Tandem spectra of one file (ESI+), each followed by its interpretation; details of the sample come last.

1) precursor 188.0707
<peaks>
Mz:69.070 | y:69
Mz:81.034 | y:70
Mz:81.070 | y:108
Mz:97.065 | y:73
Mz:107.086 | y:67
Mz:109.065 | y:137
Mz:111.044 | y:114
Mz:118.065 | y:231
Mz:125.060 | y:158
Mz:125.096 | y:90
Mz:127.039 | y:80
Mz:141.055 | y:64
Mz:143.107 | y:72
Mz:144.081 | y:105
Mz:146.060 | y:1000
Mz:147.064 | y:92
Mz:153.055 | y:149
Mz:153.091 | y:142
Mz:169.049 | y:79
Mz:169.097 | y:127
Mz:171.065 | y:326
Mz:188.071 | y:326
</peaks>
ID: Ion formula C11H10NO2+; adduct and structure open. Retention time: 62 s.
Peak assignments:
- m/z 81.034 C5H5O+ (C6H5NO lost)
- m/z 111.044 C6H7O2+ (C5H3N lost)
- m/z 118.065 C8H8N+ (C3H2O2 lost)
- m/z 144.081 C10H10N+ (CO2 lost)
- m/z 146.060 C9H8NO+ (C2H2O lost)
- m/z 188.071 C11H10NO2+ (precursor)

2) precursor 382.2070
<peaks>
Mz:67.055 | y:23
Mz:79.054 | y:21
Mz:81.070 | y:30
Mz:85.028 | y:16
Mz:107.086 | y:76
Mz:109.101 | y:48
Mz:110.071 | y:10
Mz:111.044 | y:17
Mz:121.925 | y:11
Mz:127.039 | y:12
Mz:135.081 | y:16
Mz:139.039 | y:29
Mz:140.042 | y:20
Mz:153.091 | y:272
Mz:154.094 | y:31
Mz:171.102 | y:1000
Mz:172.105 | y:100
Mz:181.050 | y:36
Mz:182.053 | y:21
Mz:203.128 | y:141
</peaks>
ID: Ion C16H32NO9+, likely [M+NH4]+ of C16H28O9; structure open. Retention time: 124 s.
Peak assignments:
- m/z 107.086 C8H11+
- m/z 109.101 C8H13+
- m/z 153.091 C9H13O2+
- m/z 171.102 C9H15O3+
- m/z 203.128 C10H19O4+ (C6H13NO5 lost)

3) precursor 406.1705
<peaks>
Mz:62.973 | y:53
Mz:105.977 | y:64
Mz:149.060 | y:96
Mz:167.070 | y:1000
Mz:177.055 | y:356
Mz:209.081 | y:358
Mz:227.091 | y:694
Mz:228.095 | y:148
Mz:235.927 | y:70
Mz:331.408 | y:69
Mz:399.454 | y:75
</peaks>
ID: Ion C17H28NO10+, likely [M+NH4]+ of C17H24O10; structure open. Class: Organooxygen compounds. Retention time: 56 s.
Peak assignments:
- m/z 149.060 C9H9O2+
- m/z 167.070 C9H11O3+
- m/z 177.055 C10H9O3+
- m/z 209.081 C11H13O4+ (C6H15NO6 lost)
- m/z 227.091 C11H15O5+ (C6H13NO5 lost)
Ranked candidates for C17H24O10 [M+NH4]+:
- COc1cc(CCC(=O)O)cc(OC)c1OC1OC(CO)C(O)C(O)C1O (in silico) 0.16
- COc1cc(CCC(=O)OC2OC(CO)C(O)C(O)C2O)cc(OC)c1O (in silico) 0.03
- none of these 0.81

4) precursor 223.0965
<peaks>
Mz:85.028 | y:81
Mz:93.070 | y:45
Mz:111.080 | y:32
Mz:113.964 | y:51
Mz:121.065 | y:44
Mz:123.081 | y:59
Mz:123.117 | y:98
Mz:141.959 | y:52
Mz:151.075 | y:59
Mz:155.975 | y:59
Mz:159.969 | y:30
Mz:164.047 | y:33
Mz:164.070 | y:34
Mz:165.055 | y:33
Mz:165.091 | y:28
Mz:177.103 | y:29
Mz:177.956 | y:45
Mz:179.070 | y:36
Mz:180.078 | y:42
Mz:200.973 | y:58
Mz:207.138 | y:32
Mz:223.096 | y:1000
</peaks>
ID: Ion formula C12H15O4+; adduct and structure open. Retention time: 139 s.
Peak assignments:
- m/z 85.028 C4H5O2+ (C8H10O2 lost)
- m/z 93.070 C7H9+ (C5H6O4 lost)
- m/z 111.080 C7H11O+ (C5H4O3 lost)
- m/z 121.065 C8H9O+ (C4H6O3 lost)
- m/z 123.081 C8H11O+ (C4H4O3 lost)
- m/z 123.117 C9H15+ (C3O4 lost)
- m/z 151.075 C9H11O2+ (C3H4O2 lost)
- m/z 164.047 C9H8O3+•
- m/z 165.055 C9H9O3+ (C3H6O lost)
- m/z 165.091 C10H13O2+ (C2H2O2 lost)
- m/z 179.070 C10H11O3+ (C2H4O lost)
- m/z 180.078 C10H12O3+•
- m/z 223.096 C12H15O4+ (precursor)

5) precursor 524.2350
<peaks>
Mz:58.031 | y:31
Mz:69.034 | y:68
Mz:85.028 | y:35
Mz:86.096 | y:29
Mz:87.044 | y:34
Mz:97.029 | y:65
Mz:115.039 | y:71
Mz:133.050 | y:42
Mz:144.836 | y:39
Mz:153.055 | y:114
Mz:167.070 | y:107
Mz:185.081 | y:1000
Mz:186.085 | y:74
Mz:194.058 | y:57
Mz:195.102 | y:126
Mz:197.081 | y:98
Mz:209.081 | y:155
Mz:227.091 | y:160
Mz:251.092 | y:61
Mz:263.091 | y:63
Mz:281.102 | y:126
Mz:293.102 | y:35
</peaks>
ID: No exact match. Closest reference: 2-[(3,4,5-trihydroxyoxan-2-yl)oxymethyl]-6-(3,4,5-trimethoxyphenoxy)oxane-3,4,5-triol, COc1cc(OC2OC(COC3OCC(O)C(O)C3O)C(O)C(O)C2O)cc(OC)c1OC ([M+NH4]+ 496.2025), shifted by +28.0313 (+C2H4). Formula C22H34O13, [M+NH4]+. The scaffold is a hypothesis. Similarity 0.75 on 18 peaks. Retention time: 134 s.
Peak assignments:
- m/z 69.034 C4H5O+
- m/z 85.028 C4H5O2+
- m/z 87.044 C4H7O2+
- m/z 97.029 C5H5O2+
- m/z 115.039 C5H7O3+
- m/z 133.050 C5H9O4+
- m/z 153.055 C8H9O3+
- m/z 167.070 C9H11O3+
- m/z 185.081 C9H13O4+
- m/z 195.102 C11H15O3+
- m/z 197.081 C10H13O4+
- m/z 209.081 C11H13O4+
- m/z 227.091 C11H15O5+
- m/z 251.092 C13H15O5+
- m/z 263.091 C14H15O5+
- m/z 281.102 C14H17O6+

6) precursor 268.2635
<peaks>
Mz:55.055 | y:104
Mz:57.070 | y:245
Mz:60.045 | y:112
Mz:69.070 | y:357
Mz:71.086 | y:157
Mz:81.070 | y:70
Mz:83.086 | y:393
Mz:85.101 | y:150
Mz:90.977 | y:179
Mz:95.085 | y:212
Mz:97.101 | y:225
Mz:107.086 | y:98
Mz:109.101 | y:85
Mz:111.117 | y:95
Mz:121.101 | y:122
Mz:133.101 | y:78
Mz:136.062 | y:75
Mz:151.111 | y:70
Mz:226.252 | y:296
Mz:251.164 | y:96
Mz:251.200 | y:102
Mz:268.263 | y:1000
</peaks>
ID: Ion formula C17H34NO+; adduct and structure open. Retention time: 279 s.
Peak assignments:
- m/z 55.055 C4H7+
- m/z 57.070 C4H9+
- m/z 60.045 C2H6NO+
- m/z 69.070 C5H9+ (C12H25NO lost)
- m/z 71.086 C5H11+ (C12H23NO lost)
- m/z 81.070 C6H9+ (C11H25NO lost)
- m/z 83.086 C6H11+ (C11H23NO lost)
- m/z 85.101 C6H13+ (C11H21NO lost)
- m/z 95.085 C7H11+ (C10H23NO lost)
- m/z 97.101 C7H13+ (C10H21NO lost)
- m/z 107.086 C8H11+ (C9H23NO lost)
- m/z 109.101 C8H13+ (C9H21NO lost)
- m/z 111.117 C8H15+ (C9H19NO lost)
- m/z 121.101 C9H13+ (C8H21NO lost)
- m/z 133.101 C10H13+ (C7H21NO lost)
- m/z 226.252 C15H32N+ (C2H2O lost)
- m/z 268.263 C17H34NO+ (precursor)
Ranked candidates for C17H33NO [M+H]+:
- N-[(E)-pentadec-2-enyl]acetamide, CCCCCCCCCCCCC=CCNC(C)=O 0.12
- none of these 0.88

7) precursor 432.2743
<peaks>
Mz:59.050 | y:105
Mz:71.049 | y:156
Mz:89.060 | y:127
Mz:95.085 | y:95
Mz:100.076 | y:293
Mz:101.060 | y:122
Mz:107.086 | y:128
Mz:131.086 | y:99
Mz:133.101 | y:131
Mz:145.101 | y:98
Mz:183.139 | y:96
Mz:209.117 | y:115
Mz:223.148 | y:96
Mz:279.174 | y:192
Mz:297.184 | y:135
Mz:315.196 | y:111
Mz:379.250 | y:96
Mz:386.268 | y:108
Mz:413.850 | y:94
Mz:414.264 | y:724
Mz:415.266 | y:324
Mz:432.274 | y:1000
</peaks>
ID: Ion formula C25H38NO5+; adduct and structure open. Retention time: 200 s.
Peak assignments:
- m/z 59.050 C3H7O+
- m/z 71.049 C4H7O+
- m/z 95.085 C7H11+
- m/z 100.076 C5H10NO+
- m/z 101.060 C5H9O2+
- m/z 107.086 C8H11+
- m/z 131.086 C10H11+
- m/z 133.101 C10H13+
- m/z 145.101 C11H13+
- m/z 183.139 C11H19O2+
- m/z 209.117 C12H17O3+
- m/z 223.148 C17H19+
- m/z 297.184 C20H25O2+ (C5H13NO3 lost)
- m/z 315.196 C20H27O3+ (C5H11NO2 lost)
- m/z 386.268 C24H36NO3+ (CH2O2 lost)
- m/z 414.264 C25H36NO4+ (H2O lost)
- m/z 432.274 C25H38NO5+ (precursor)

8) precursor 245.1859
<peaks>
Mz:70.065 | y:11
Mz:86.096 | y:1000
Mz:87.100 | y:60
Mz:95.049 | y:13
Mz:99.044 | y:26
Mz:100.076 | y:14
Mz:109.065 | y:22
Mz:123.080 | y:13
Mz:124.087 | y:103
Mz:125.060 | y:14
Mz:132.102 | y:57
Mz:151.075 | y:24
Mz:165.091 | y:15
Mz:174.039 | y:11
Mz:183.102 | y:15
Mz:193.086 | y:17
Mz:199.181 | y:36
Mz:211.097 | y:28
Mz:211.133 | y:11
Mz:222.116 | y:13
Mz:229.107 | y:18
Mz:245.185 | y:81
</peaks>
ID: Neutral formula C12H24N2O3 ([M+H]+); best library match Leucylleucine, SMILES CC(C)CC(N)C(=O)NC(CC(C)C)C(=O)O. The isomer H-Leu-Ile-OH (CCC(C)C(NC(=O)C(N)CC(C)C)C(=O)O) fits about as well. (Organic acids and derivatives > Carboxylic acids and derivatives). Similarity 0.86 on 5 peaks. Retention time: 123 s.
Peak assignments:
- m/z 70.065 C4H8N+ (C8H17NO3 lost)
- m/z 86.096 C5H12N+ (C7H13NO3 lost)
- m/z 132.102 C6H14NO2+ (C6H11NO lost)
- m/z 199.181 C11H23N2O+ (CH2O2 lost)
- m/z 245.185 C12H25N2O3+ (precursor)

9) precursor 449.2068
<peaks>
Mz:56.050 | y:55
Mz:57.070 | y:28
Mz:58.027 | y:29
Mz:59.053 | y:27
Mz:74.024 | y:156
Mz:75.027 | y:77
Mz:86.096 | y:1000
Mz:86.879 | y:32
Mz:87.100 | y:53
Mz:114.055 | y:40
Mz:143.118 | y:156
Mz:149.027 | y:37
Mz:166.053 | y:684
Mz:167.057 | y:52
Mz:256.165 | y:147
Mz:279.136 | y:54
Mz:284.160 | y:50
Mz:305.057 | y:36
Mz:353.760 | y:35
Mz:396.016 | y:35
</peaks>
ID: Ion C18H33N4O7S+, likely [M+H]+ of C18H32N4O7S; structure open. Class: Polypeptides. Retention time: 119 s.
Peak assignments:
- m/z 56.050 C3H6N+
- m/z 74.024 C2H4NO2+
- m/z 86.096 C5H12N+
- m/z 114.055 C5H8NO2+
- m/z 143.118 C7H15N2O+
- m/z 166.053 C5H12NO3S+
- m/z 256.165 C12H22N3O3+ (C6H11NO4S lost)
- m/z 284.160 C13H22N3O4+ (C5H11NO3S lost)
Ranked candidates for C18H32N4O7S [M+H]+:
- CC(=O)NC(C)C(=O)NCC(=O)NC(CC(C)C)C(=O)NC(CCS(C)=O)C(=O)O (in silico) 0.06
- CCC(C)C(NC(=O)CNC(=O)C(C)NC(C)=O)C(=O)NC(CCS(C)=O)C(=O)O (in silico) 0.04
- none of these 0.90

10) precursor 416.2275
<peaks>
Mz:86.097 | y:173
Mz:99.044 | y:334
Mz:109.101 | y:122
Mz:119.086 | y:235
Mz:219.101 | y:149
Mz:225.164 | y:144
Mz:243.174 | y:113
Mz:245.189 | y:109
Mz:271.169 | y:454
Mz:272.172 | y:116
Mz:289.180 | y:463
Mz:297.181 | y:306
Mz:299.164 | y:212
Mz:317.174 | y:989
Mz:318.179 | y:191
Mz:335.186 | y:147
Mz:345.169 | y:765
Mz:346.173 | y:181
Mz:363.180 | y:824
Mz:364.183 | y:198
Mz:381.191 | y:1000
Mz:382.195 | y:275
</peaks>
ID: Ion C20H34NO8+, likely [M+NH4]+ of C20H30O8; structure open. Retention time: 153 s.
Peak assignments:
- m/z 99.044 C5H7O2+
- m/z 109.101 C8H13+
- m/z 119.086 C9H11+
- m/z 219.101 C13H15O3+ (C7H19NO5 lost)
- m/z 225.164 C17H21+ (C3H13NO8 lost)
- m/z 243.174 C17H23O+ (C3H11NO7 lost)
- m/z 245.189 C17H25O+ (C3H9NO7 lost)
- m/z 271.169 C18H23O2+ (C2H11NO6 lost)
- m/z 289.180 C18H25O3+ (C2H9NO5 lost)
- m/z 299.164 C19H23O3+ (CH11NO5 lost)
- m/z 317.174 C19H25O4+ (CH9NO4 lost)
- m/z 335.186 C19H27O5+ (CH7NO3 lost)
- m/z 345.169 C20H25O5+ (H9NO3 lost)
- m/z 363.180 C20H27O6+ (2 H2O + NH3 lost)
- m/z 381.191 C20H29O7+ (H2O + NH3 lost)

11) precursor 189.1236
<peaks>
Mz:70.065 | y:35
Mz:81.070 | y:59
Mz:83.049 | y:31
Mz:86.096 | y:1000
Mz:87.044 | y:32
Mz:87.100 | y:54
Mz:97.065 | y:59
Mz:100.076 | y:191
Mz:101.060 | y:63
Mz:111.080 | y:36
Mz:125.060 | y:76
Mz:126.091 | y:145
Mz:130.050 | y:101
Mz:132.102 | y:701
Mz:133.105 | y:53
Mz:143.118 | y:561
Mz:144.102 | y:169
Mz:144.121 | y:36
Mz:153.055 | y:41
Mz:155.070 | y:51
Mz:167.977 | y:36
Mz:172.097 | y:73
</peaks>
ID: Tentative: Gly-Leu (C8H16N2O3, [M+H]+), CC(C)CC(NC(=O)CN)C(=O)O, or a close isomer. Could also be Gly-Ile (CCC(C)C(NC(=O)CN)C(=O)O). Compound class: Carboxylic acids and derivatives. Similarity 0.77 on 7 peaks. Retention time: 37 s.
Peak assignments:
- m/z 86.096 C5H12N+ (C3H5NO3 lost)
- m/z 132.102 C6H14NO2+ (C2H3NO lost)
- m/z 143.118 C7H15N2O+ (CH2O2 lost)

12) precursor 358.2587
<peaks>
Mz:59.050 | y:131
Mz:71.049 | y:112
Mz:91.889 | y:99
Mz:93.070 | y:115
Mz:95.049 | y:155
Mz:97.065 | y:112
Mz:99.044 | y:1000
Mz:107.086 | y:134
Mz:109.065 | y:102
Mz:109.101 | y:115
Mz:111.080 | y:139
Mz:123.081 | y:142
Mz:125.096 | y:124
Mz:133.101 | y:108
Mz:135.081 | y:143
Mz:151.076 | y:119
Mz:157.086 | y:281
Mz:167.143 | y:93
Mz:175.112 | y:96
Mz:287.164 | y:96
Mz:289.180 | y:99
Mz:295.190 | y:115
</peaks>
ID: Ion C19H36NO5+, likely [M+NH4]+ of C19H32O5; structure open. Retention time: 198 s.
Peak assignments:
- m/z 59.050 C3H7O+
- m/z 71.049 C4H7O+
- m/z 93.070 C7H9+
- m/z 95.049 C6H7O+
- m/z 97.065 C6H9O+
- m/z 99.044 C5H7O2+
- m/z 107.086 C8H11+
- m/z 109.065 C7H9O+
- m/z 109.101 C8H13+
- m/z 111.080 C7H11O+
- m/z 123.081 C8H11O+
- m/z 125.096 C8H13O+
- m/z 133.101 C10H13+
- m/z 135.081 C9H11O+
- m/z 151.076 C9H11O2+
- m/z 157.086 C8H13O3+
- m/z 167.143 C11H19O+ (C8H17NO4 lost)
- m/z 175.112 C12H15O+ (C7H21NO4 lost)
- m/z 295.190 C17H27O4+ (C2H9NO lost)

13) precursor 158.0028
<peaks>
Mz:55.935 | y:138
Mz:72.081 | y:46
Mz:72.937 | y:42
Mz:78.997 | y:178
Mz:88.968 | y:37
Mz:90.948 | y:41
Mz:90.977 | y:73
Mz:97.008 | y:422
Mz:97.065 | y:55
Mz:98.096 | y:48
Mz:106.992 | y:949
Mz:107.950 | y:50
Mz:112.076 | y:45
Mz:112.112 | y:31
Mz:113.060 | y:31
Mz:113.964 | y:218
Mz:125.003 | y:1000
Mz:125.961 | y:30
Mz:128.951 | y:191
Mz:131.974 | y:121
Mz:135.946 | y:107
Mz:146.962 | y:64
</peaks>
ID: No annotation. Retention time: 208 s.

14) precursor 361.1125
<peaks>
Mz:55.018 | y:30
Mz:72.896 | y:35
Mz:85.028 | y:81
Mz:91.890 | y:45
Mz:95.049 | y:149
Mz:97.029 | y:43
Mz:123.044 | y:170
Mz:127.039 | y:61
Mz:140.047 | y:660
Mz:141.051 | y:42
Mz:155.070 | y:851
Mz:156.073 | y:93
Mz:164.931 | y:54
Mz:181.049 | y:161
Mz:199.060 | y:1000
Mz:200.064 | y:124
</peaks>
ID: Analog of 1-O-(3,4,5-Trimethoxybenzoyl)-b-D-glucopyranoside (COc1cc(C(=O)OC2OC(CO)C(O)C(O)C2O)cc(OC)c1OC); mass difference -14.0157, -CH2. Likely C15H20O10, observed as [M+H]+. The formula is firmer than the structure. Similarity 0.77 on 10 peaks. Retention time: 57 s.
Peak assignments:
- m/z 95.049 C6H7O+
- m/z 97.029 C5H5O2+
- m/z 123.044 C7H7O2+
- m/z 140.047 C7H8O3+•
- m/z 155.070 C8H11O3+
- m/z 181.049 C9H9O4+ (C6H12O6 lost)
- m/z 199.060 C9H11O5+ (C6H10O5 lost)

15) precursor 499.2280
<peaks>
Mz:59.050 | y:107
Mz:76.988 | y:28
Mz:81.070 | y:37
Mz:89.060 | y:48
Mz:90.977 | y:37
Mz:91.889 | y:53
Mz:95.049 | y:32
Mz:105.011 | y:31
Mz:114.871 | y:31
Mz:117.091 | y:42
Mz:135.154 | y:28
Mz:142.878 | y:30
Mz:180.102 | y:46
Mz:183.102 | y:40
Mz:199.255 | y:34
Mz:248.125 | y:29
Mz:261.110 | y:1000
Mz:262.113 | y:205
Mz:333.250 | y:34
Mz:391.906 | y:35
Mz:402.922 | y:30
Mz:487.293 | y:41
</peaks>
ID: No annotation. Retention time: 235 s.

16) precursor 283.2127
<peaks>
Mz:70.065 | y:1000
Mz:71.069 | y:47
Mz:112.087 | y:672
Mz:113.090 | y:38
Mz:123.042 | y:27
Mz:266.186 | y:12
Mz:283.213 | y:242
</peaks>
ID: Level 4: C14H26N4O2 | [M+H]+. Retention time: 166 s.
Peak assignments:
- m/z 70.065 C4H8N+
- m/z 112.087 C5H10N3+ (C9H17NO2 lost)
- m/z 283.213 C14H27N4O2+ (precursor)

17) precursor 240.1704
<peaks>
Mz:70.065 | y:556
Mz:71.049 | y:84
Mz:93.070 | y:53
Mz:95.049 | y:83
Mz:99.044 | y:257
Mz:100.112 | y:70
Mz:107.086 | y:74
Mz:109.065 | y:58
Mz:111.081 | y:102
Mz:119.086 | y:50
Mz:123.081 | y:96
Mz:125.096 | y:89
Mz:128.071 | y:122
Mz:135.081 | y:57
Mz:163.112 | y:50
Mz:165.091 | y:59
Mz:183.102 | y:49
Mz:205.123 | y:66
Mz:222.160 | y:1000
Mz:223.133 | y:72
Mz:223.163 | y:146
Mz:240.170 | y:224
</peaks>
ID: Ion C12H22N3O2+, likely [M+H]+ of C12H21N3O2; structure open. Retention time: 155 s.
Peak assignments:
- m/z 70.065 C4H8N+ (C8H14N2O2 lost)
- m/z 71.049 C4H7O+ (C8H15N3O lost)
- m/z 93.070 C7H9+ (C5H13N3O2 lost)
- m/z 95.049 C6H7O+ (C6H15N3O lost)
- m/z 99.044 C5H7O2+ (C7H15N3 lost)
- m/z 100.112 C6H14N+ (C6H8N2O2 lost)
- m/z 107.086 C8H11+ (C4H11N3O2 lost)
- m/z 109.065 C7H9O+ (C5H13N3O lost)
- m/z 111.081 C7H11O+ (C5H11N3O lost)
- m/z 119.086 C9H11+ (C3H11N3O2 lost)
- m/z 123.081 C8H11O+ (C4H11N3O lost)
- m/z 125.096 C8H13O+ (C4H9N3O lost)
- m/z 128.071 C6H10NO2+ (C6H12N2 lost)
- m/z 135.081 C9H11O+ (C3H11N3O lost)
- m/z 163.112 C11H15O+ (CH7N3O lost)
- m/z 165.091 C10H13O2+ (C2H9N3 lost)
- m/z 222.160 C12H20N3O+ (H2O lost)
- m/z 240.170 C12H22N3O2+ (precursor)
